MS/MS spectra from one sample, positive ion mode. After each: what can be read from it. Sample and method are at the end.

spec = Spectrum(spectrumId="F1", selectedIonMz=270.1010, chargeState="1+", ce=30, x=[134.0272,270.1010,88.0217,56.0499,102.0552,99.0443,252.0906], I=[100.0,36.3,22.8,20.7,4.8,2.8,2.7], ann=["C4H8NO2S+","precursor","C3H6NS+","C3H6N+","C4H8NO2+","",""])
Assignment: Likely formula C9H19NO6S ([M+H]+, ion C9H20NO6S+). Class: Carboxylic acids and derivatives. RT = 548 s.
Possible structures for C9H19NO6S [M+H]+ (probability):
NC(CCSCC(O)C(O)C(O)CO)C(=O)O (in silico): 18%
other: 82%

spec = Spectrum(spectrumId="F2", selectedIonMz=274.0901, chargeState="1+", ce=30, x=[274.0900,128.0319,170.0425,127.0367,169.0472,175.1191,75.0442], I=[100.0,58.4,6.7,2.7,2.4,2.1,1.5], ann=["precursor","C3H7NNaO3+","C5H9NNaO4+","C4H8NaO3+","C6H10NaO4+","",""])
Assignment: Likely formula C9H17NO7 ([M+Na]+, ion C9H17NNaO7+). RT = 549 s.
Possible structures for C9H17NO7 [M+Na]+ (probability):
CC1OC(OCC(N)C(=O)O)C(O)C(O)C1O: 28%
CC1OC(NC(CO)C(=O)O)C(O)C(O)C1O: 11%
other: 61%

spec = Spectrum(spectrumId="F3", selectedIonMz=261.0587, chargeState="1+", ce=30, x=[243.0472,261.0572,157.0474,88.0391,197.0379,174.0221,155.0316,215.0497], I=[100.0,59.8,52.6,7.6,4.9,4.6,2.7,2.7], ann=["C8H12NaO7+ (loss of H2O)","precursor","C5H10NaO4+","","","","",""])
Assignment: Likely formula C8H14O8 ([M+Na]+, ion C8H14NaO8+). RT = 550 s.
Possible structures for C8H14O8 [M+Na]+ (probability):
3-Deoxy-manno-oct-2-ulosonic acid, O=C(O)C1(O)CC(O)C(O)C(C(O)CO)O1: 29%
O=C(O)C1(O)CC(O)C(C(O)C(O)CO)O1: 4%
CC(O)C(O)C(O)C(O)C(O)C(=O)C(=O)O (in silico): 3%
other: 64%

spec = Spectrum(spectrumId="F4", selectedIonMz=275.1354, chargeState="1+", ce=30, x=[257.1248,84.0445,241.0822,258.1088,130.0500,240.0982,129.0660,83.0605,223.0717,258.1803,72.0810,147.0765,169.0976,195.0768], I=[100.0,70.4,44.1,39.9,30.7,28.0,23.4,20.2,16.4,16.1,15.9,14.2,9.8,8.9], ann=["C10H17N4O4+ (loss of H2O)","C4H6NO+","","C10H16N3O5+ (loss of NH3)","C5H8NO3+","C10H14N3O4+ (loss of H2O + NH3)","C5H9N2O2+","C4H7N2+","","","C4H10N+","C5H11N2O3+","C8H13N2O2+","C9H11N2O3+ (loss of CH8N2O2)"])
Assignment: Likely formula C10H18N4O5 ([M+H]+, ion C10H19N4O5+). RT = 555 s.
Possible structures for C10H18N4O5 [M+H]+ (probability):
H-Gln-Gln-OH, NC(=O)CCC(N)C(=O)NC(CCC(N)=O)C(=O)O: 42%
other: 58%

spec = Spectrum(spectrumId="F5", selectedIonMz=431.2620, chargeState="1+", ce=30, x=[431.2617,129.1024,143.1181,261.1560,226.1190,87.0554,86.0965,147.1130,244.1293,84.0809,171.1128,209.0926,130.0866,285.1555], I=[100.0,36.0,32.5,30.8,16.9,14.9,14.0,13.5,13.1,12.7,11.3,10.0,5.3,4.3], ann=["precursor","C6H13N2O+","C7H15N2O+","C10H21N4O4+","C10H16N3O3+","C3H7N2O+","C5H12N+","C6H15N2O2+","C10H18N3O4+","C5H10N+","C8H15N2O2+","C10H13N2O3+","C6H12NO2+","C12H21N4O4+"])
Assignment: Likely formula C18H34N6O6 ([M+H]+, ion C18H35N6O6+). RT = 556 s

spec = Spectrum(spectrumId="F6", selectedIonMz=257.1977, chargeState="1+", ce=30, x=[72.0810,240.1711,257.1974,169.0974,83.0606,240.0981,129.0662,186.1242,128.0817,84.0446,147.0763,211.1190], I=[100.0,59.2,50.1,40.8,23.1,10.8,6.1,4.5,3.9,3.6,3.1,2.7], ann=["C4H10N+","C12H22N3O2+ (loss of NH3)","precursor","C8H13N2O2+ (loss of C4H12N2)","C4H7N2+","","C5H9N2O2+","C8H16N3O2+ (loss of C4H9N)","","","",""])
Assignment: Likely formula C12H24N4O2 ([M+H]+, ion C12H25N4O2+). RT = 556 s.
Possible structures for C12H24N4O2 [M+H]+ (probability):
NCCCCNCCCNC(=O)C1CCC(=O)N1 (in silico): 16%
other: 84%

spec = Spectrum(spectrumId="F7", selectedIonMz=234.1816, chargeState="1+", ce=30, x=[234.1816,217.1550,160.0970,72.0809,146.0814,58.0655,112.1122,177.1237,118.0502,163.1077,129.1391,84.0807,189.1238], I=[100.0,31.9,10.9,9.0,6.1,5.1,3.1,2.8,1.5,1.4,1.1,0.9,0.8], ann=["precursor","C10H21N2O3+ (loss of NH3)","C7H14NO3+ (loss of C3H10N2)","C4H10N+","C6H12NO3+ (loss of C4H12N2)","C3H8N+","C7H14N+","C7H17N2O3+ (loss of C3H7N)","C4H8NO3+","","C7H17N2+","C5H10N+","C8H17N2O3+ (loss of C2H7N)"])
Assignment: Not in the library, but it fragments like N8-Acetylspermidine (CC(O)=NCCCCNCCCN) offset by +46.0055 = +CH2O2. (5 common, 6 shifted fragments) Ion C10H24N3O3+, neutral C10H23N3O3. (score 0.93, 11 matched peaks). RT = 566 s

spec = Spectrum(spectrumId="F8", selectedIonMz=264.1924, chargeState="1+", ce=30, x=[264.1923,72.0810,176.0920,247.1654,75.0918,146.1656,129.1388,229.1548,112.1119,175.1079,193.1183,246.1827], I=[100.0,75.0,45.8,30.9,16.6,13.4,13.0,8.5,4.3,4.1,3.8,3.5], ann=["precursor","C4H10N+","C7H14NO4+ (loss of C4H12N2)","C11H23N2O4+ (loss of NH3)","","","C7H17N2+","C11H21N2O3+ (loss of H2O + NH3)","C7H14N+","","C7H17N2O4+ (loss of C4H9N)",""])
Assignment: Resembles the [M+H]+ spectrum of 3-hydroxybutyroyl spermidine (CC(O)CC(=O)NCCCCNCCCN, m/z 232.2020); the precursor differs by +O2. 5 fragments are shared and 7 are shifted. Likely C11H25N3O4, observed as [M+H]+. Treat the relationship as a lead only. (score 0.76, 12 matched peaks). RT = 575 s

spec = Spectrum(spectrumId="F9", selectedIonMz=250.0938, chargeState="1+", ce=30, x=[250.0937,97.0286,136.0620,232.0832], I=[100.0,31.7,13.8,0.8], ann=["precursor","C5H5O2+","C5H6N5+",""])
Assignment: Ion formula C10H12N5O3+; adduct and structure open. May be an in-source fragment. RT = 579 s

spec = Spectrum(spectrumId="F10", selectedIonMz=492.1932, chargeState="1+", ce=30, x=[181.0708,97.0286,115.0390,73.0285,109.0285,145.0507,259.0813,85.0287,343.1248,127.0394,163.0608,133.0499,69.0338,81.0337], I=[100.0,54.1,50.4,46.6,39.8,30.6,28.1,27.2,24.0,23.6,21.6,20.9,19.1,9.2], ann=["C6H13O6+","C5H5O2+","C5H7O3+","C3H5O2+","C6H5O2+","C6H9O4+","C11H15O7+","C4H5O2+","C12H23O11+","C6H7O3+","C6H11O5+","C5H9O4+","C4H5O+","C5H5O+"])
Assignment: Likely formula C17H30O15 ([M+NH4]+, ion C17H34NO15+). RT = 581 s

spec = Spectrum(spectrumId="F11", selectedIonMz=296.0301, chargeState="1+", ce=30, x=[83.0493,260.9926,181.0262,178.9507,279.0032,98.9844,101.0599,163.0159,55.0547,112.1124,196.9619], I=[100.0,52.7,49.6,37.8,30.5,26.8,18.2,15.9,3.9,3.2,2.1], ann=["C5H7O+","C5H11O8P2+ (loss of H2O + NH3)","","H5O7P2+","C5H13O9P2+ (loss of NH3)","H4O4P+","C5H9O2+","","","",""])
Assignment: Likely formula C5H12O9P2 ([M+NH4]+, ion C5H16NO9P2+). RT = 582 s.
Possible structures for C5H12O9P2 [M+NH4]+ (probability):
3-Methyl-1,2,3,4-tetrahydroxybutane-1,3-cyclic bisphosphate, CC1(CO)OP(=O)(O)OP(=O)(O)OCC1O: 42%
O=P(O)(O)OP(=O)(O)OCC1OCCC1O: 23%
other: 35%

spec = Spectrum(spectrumId="F12", selectedIonMz=379.0852, chargeState="1+", ce=30, x=[379.0851,217.0321,185.0423,361.0753,199.0214], I=[100.0,48.2,16.5,5.0,3.7], ann=["precursor","C6H10NaO7+","C6H10NaO5+","C12H18NaO11+ (loss of H2O)","C6H8NaO6+"])
Assignment: Likely formula C12H20O12 ([M+Na]+, ion C12H20NaO12+). RT = 586 s

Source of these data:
Species: Arabidopsis thaliana
MS platform: Thermo Q Exactive HF hybrid Orbitrap
Method: HILIC amide, positive mode
Material: plant tissue
Dataset: Arabidopsis Nit1 knockout metabolomics
